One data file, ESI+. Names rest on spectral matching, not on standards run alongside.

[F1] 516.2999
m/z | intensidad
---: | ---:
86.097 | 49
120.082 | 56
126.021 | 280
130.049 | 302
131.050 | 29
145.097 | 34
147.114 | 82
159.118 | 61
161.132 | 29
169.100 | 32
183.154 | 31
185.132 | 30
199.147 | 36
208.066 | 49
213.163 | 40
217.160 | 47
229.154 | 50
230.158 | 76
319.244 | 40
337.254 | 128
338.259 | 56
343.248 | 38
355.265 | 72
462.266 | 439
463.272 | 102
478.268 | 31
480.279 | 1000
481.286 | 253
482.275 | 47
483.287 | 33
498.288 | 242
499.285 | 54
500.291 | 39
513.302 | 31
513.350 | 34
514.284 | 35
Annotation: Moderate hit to taurohyocholic acid, C12C(O)C(O)C3CC(O)CCC3(C)C1CCC1(C)C(C(C)CCC(=O)NCCS(=O)(=O)O)CCC21; C26H45NO7S as [M+H]+. The formula is firmer than the structure. The isomer Taurocholic acid (CC(CCC(O)=NCCS(=O)(=O)O)C1CCC2C3C(O)CC4CC(O)CCC4(C)C3CC(O)C12C) fits about as well. Class: Steroids and steroid derivatives. Retention time: 4.0 min.

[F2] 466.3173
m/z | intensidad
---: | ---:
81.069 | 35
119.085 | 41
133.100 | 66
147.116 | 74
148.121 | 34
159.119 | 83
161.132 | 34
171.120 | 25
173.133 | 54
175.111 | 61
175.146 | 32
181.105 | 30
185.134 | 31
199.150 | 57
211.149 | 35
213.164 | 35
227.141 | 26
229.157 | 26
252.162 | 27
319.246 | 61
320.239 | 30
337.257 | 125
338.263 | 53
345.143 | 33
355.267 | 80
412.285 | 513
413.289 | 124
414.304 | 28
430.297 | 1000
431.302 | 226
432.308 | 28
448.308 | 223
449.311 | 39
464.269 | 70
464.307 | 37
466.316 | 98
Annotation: Formula C26H43NO6, ion [M+H]+. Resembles glycohyocholic acid (CC(CCC(=O)NCC(=O)O)C1CCC2C3C(O)C(O)C4CC(O)CCC4(C)C3CCC12C) but not peak for peak; possibly an isomer. Alternative with the same formula: glycocholic acid (CC(CCC(=O)NCC(=O)O)C1CCC2C3C(O)CC4CC(O)CCC4(C)C3CC(O)C12C). (Lipids and lipid-like molecules / Steroids and steroid derivatives). Retention time: 4.4 min.

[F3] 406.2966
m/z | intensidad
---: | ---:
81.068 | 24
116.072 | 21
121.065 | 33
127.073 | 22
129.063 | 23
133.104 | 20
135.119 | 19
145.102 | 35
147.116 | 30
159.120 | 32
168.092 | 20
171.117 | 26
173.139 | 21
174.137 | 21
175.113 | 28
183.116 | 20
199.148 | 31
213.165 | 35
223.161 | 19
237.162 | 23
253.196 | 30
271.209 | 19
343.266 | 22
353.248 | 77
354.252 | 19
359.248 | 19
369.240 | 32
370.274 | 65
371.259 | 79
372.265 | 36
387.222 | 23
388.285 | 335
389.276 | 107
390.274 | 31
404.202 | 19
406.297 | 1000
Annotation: Ion formula C24H40NO4+; adduct and structure open. Retention time: 4.2 min.
Candidates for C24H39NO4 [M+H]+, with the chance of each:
CC(CCC(=O)O)C1CCC2C3C(O)CC4CC(N)CCC4(C)C3CC(=O)C12C 0.14
CC(CCC(=O)O)C1CCC2C3NC(=O)CC4CC(O)CCC4(C)C3CCC12C 0.03
other 0.83

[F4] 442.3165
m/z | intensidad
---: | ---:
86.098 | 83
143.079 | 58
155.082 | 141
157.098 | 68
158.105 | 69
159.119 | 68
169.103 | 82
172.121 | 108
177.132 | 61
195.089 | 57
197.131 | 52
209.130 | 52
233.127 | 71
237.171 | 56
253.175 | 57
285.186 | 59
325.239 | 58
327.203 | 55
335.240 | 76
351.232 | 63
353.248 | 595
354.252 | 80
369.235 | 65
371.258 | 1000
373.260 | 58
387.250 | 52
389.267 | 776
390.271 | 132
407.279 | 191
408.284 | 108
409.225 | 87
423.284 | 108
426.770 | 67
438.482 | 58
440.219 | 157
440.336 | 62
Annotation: Ion formula C24H44NO6+; adduct and structure open. Class: Steroids and steroid derivatives. Retention time: 4.3 min.
Candidates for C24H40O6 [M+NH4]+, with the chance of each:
CC(CCC(=O)O)C1CCC2C3C(O)CC4CCC(O)C(O)C4(C)C3CC(O)C12C 0.19
CC(CCC(=O)O)C1CCC2C3C(O)CC4C(O)CC(O)CC4(C)C3CC(O)C12C 0.06
CC(CCC(=O)O)C1CCC2C3C(O)CC4(O)CC(O)CCC4(C)C3CC(O)C12C 0.06
CC(CCC(=O)O)C1CCC2C3C(O)CC4CC(O)CCC4(CO)C3CC(O)C12C 0.04
other 0.65

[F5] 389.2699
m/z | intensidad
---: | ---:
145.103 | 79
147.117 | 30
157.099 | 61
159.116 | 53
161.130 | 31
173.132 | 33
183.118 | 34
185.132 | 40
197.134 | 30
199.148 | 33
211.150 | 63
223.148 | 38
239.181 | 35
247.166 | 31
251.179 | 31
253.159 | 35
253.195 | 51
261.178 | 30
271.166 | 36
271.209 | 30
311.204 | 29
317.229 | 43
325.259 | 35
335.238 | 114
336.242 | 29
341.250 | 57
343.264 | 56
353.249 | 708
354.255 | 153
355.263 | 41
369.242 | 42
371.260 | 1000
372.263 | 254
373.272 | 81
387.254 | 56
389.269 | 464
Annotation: Ion formula C24H37O4+; adduct and structure open. Class: Steroids and steroid derivatives. Retention time: 4.3 min.
Candidates, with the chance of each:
3beta-Hydroxy-11-oxo-5beta-chol-8-en-24-oic Acid, CC(CCC(=O)O)C1CCC2C3=C(C(=O)CC21C)C1(C)CCC(O)CC1CC3 as [M+H]+ 0.04
3,12-Diketocholanic acid, CC(CCC(=O)O)C1CCC2C3CCC4CC(=O)CCC4(C)C3CC(=O)C12C as [M+H]+ 0.04
3beta,7alpha,12alpha-Trihydroxychol-5-en-24-oic Acid, CC(CCC(=O)O)C1CCC2C3C(O)C=C4CC(O)CCC4(C)C3CC(O)C12C as [M+H-H2O]+ 0.03
other 0.89

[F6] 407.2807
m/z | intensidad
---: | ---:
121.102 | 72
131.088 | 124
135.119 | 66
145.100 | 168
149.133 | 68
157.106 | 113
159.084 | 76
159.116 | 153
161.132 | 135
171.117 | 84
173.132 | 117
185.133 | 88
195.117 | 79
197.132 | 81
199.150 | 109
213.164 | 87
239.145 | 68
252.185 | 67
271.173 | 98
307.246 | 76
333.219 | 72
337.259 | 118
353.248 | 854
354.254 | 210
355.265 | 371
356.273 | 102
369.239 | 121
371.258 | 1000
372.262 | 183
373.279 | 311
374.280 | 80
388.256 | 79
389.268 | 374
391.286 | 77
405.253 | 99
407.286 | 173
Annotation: Ion formula C24H39O5+; adduct and structure open. Class: Steroids and steroid derivatives. Retention time: 5.1 min.

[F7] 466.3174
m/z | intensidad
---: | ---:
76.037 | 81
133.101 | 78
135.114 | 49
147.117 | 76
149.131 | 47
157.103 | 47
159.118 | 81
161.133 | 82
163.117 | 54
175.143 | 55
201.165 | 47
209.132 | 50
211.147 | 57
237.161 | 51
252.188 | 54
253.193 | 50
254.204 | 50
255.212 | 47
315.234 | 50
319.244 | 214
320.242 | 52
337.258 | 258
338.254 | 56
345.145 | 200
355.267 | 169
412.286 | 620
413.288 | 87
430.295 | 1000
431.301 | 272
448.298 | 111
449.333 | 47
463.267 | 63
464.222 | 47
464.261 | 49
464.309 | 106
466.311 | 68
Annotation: Formula C26H43NO6, ion [M+H]+. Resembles glycohyocholic acid (CC(CCC(=O)NCC(=O)O)C1CCC2C3C(O)C(O)C4CC(O)CCC4(C)C3CCC12C) but not peak for peak; possibly an isomer. The isomer glycocholic acid (CC(CCC(=O)NCC(=O)O)C1CCC2C3C(O)CC4CC(O)CCC4(C)C3CC(O)C12C) fits about as well. Compound class: Steroids and steroid derivatives. Retention time: 4.4 min.

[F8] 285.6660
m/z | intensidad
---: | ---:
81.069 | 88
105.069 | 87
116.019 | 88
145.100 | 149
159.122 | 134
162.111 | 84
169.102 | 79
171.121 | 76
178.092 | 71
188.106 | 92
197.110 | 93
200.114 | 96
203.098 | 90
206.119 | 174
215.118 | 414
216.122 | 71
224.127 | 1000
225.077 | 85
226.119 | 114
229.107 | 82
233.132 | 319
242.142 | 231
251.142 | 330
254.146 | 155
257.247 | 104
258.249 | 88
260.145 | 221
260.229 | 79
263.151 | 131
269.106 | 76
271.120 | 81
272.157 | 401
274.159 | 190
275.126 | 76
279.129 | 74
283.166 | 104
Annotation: Not annotated. Retention time: 5.1 min.

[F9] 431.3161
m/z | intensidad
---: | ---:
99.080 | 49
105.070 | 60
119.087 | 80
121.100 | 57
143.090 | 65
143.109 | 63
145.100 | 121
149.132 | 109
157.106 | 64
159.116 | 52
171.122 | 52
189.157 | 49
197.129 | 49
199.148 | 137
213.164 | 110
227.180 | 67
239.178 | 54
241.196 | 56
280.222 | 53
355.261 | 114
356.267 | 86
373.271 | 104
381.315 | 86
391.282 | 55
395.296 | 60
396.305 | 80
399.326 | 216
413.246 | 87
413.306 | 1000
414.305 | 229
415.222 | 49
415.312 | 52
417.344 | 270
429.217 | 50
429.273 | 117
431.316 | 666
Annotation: Ion formula C27H43O4+; adduct and structure open. Retention time: 5.0 min.

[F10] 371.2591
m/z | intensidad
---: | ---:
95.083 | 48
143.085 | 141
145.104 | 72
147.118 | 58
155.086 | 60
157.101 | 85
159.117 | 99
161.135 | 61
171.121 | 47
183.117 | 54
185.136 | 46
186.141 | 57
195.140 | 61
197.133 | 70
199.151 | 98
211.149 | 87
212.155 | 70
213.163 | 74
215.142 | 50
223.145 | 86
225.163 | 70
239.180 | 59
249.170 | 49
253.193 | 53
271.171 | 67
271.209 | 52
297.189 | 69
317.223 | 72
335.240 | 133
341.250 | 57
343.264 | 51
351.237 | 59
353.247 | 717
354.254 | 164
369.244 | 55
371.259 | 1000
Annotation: Ion formula C24H35O3+; adduct and structure open. Retention time: 4.3 min.

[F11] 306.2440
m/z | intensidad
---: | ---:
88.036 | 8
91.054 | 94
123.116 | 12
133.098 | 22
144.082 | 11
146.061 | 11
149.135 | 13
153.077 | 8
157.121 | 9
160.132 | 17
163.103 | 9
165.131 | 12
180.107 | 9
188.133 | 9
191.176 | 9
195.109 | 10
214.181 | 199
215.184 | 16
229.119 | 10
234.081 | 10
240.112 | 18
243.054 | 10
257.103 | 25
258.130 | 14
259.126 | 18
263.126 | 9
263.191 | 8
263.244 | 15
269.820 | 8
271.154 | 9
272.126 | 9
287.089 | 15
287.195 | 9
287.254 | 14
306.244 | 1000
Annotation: Ion formula C19H32NO2+; adduct and structure open. Retention time: 4.1 min.

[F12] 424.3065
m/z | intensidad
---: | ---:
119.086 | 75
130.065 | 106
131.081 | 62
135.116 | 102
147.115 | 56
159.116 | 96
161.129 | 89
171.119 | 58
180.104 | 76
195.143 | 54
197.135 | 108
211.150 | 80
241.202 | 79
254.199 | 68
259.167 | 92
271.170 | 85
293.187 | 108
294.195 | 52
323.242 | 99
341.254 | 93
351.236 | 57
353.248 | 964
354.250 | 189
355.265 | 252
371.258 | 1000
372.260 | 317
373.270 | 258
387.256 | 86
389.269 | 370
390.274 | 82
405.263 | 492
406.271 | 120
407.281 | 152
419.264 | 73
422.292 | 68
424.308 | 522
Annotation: Ion formula C24H42NO5+; adduct and structure open. Class: Steroids and steroid derivatives. Retention time: 5.5 min.
Candidates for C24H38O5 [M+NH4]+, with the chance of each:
3-alpha-7-beta-12-keto, CC(CCC(=O)O)C1CCC2C3C(O)CC4CC(O)CCC4(C)C3CC(=O)C12C 0.26
7-Ketodeoxycholic acid, CC(CCC(=O)O)C1CCC2C3C(=O)CC4CC(O)CCC4(C)C3CC(O)C12C 0.13
3-Dehydrocholic acid, CC(CCC(=O)O)C1CCC2C3C(O)CC4CC(=O)CCC4(C)C3CC(O)C12C 0.04
other 0.57

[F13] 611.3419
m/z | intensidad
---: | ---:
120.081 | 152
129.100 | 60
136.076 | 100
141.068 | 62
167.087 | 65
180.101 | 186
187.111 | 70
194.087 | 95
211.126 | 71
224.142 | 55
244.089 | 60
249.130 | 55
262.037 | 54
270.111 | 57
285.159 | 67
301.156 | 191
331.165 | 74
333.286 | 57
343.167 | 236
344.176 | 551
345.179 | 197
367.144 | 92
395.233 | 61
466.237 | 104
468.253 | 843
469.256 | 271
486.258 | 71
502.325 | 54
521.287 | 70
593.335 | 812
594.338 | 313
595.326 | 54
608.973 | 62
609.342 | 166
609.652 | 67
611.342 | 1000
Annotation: Ion C33H47N4O7+, likely [M+H]+ of C33H46N4O7; structure open. Class: Tetrapyrroles and derivatives. Retention time: 3.9 min.
Candidates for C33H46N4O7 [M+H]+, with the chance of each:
CCC1C(C=C2NC(Cc3[nH]c(CC4NC(=O)C(C(C)O)=C4C)c(C)c3CCC(=O)O)=C(CCC(=O)O)C2C)NC(=O)C1C 0.06
CC=C1C(O)NC(Cc2[nH]c(C=c3[nH]c(=C(O)C4NC(=O)C(C)C4CC)c(C)c3CCC(=O)O)c(CCC(=O)O)c2C)C1C 0.06
other 0.88

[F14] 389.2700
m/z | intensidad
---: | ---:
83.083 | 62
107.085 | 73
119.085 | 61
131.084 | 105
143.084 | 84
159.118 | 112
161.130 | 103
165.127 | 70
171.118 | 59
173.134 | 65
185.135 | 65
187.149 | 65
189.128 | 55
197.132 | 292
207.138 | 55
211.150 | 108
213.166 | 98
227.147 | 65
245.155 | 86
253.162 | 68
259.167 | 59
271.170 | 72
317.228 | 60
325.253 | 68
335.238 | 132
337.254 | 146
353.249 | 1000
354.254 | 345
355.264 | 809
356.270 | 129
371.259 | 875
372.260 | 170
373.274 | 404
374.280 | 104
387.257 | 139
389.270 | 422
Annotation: Ion formula C24H37O4+; adduct and structure open. Class: Steroids and steroid derivatives. Retention time: 5.5 min.

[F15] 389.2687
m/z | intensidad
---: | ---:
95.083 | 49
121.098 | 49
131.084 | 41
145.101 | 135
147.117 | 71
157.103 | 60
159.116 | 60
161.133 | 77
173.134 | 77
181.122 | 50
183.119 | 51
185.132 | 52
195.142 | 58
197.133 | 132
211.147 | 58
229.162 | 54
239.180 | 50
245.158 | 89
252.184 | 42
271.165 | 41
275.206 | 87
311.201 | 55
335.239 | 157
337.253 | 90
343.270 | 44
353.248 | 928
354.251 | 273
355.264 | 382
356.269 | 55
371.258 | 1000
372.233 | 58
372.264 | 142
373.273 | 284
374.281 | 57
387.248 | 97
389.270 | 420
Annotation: Ion formula C24H37O4+; adduct and structure open. Class: Steroids and steroid derivatives. Retention time: 5.5 min.

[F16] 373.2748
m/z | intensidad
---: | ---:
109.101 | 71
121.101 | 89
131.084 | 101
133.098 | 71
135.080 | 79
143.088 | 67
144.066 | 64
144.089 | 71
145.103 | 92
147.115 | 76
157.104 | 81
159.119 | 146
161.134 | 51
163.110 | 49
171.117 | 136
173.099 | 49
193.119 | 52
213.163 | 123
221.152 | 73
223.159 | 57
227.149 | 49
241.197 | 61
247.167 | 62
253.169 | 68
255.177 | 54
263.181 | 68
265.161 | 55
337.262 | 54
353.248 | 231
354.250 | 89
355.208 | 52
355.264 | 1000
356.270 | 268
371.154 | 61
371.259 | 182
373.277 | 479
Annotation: Ion formula C24H37O3+; adduct and structure open. Class: Steroids and steroid derivatives. Retention time: 4.5 min.

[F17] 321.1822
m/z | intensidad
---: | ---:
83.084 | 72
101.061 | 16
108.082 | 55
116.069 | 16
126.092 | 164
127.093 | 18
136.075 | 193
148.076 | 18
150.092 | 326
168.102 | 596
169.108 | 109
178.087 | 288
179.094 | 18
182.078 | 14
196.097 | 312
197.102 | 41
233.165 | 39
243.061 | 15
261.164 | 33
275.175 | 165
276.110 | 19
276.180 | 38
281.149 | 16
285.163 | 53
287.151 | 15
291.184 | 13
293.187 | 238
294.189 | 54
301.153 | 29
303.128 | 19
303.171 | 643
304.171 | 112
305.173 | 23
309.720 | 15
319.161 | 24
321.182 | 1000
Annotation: Ion C17H25N2O4+, likely [M+H]+ of C17H24N2O4; structure open. Retention time: 3.9 min.

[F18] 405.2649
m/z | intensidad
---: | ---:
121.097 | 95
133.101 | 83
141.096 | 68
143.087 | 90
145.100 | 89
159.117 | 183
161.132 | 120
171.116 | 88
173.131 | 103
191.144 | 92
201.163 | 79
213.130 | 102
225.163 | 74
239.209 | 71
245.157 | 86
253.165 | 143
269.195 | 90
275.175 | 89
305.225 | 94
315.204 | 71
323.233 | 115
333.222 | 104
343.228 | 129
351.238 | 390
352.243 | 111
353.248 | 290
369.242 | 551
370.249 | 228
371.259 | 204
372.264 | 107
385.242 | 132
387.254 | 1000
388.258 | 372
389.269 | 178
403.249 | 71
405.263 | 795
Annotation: Ion formula C24H37O5+; adduct and structure open. Retention time: 5.0 min.
Candidates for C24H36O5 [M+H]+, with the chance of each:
2beta,3beta-Dihydroxy-6-oxo-5alpha-chol-7-en-24-oic acid, CC(CCC(=O)O)C1CCC2C3=CC(=O)C4CC(O)C(O)CC4(C)C3CCC21C 0.15
3alpha-Hydroxy-1,7-dioxo-5beta-cholan-24-oic Acid, CC(CCC(=O)O)C1CCC2C3C(=O)CC4CC(O)CC(=O)C4(C)C3CCC12C 0.10
CC(CCC(=O)O)C1CCC2C3C(=O)CC4=CC(O)CC(O)C4(C)C3CCC12C 0.03
other 0.72

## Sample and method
Source: Mus musculus
Instrument: maXis
Study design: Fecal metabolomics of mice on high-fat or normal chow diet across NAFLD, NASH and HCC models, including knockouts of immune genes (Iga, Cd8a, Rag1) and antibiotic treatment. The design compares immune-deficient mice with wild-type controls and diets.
Sample: strain: C57Bl/6; genotype: Iga knockout; extract: ethanol-water (9:1); antibiotics: none; health: obese no IgA; method: reverse phase C18, ESI positive, maXis Impact HD; treatment: high-fat diet; material: feces; time: 6 months
Dataset: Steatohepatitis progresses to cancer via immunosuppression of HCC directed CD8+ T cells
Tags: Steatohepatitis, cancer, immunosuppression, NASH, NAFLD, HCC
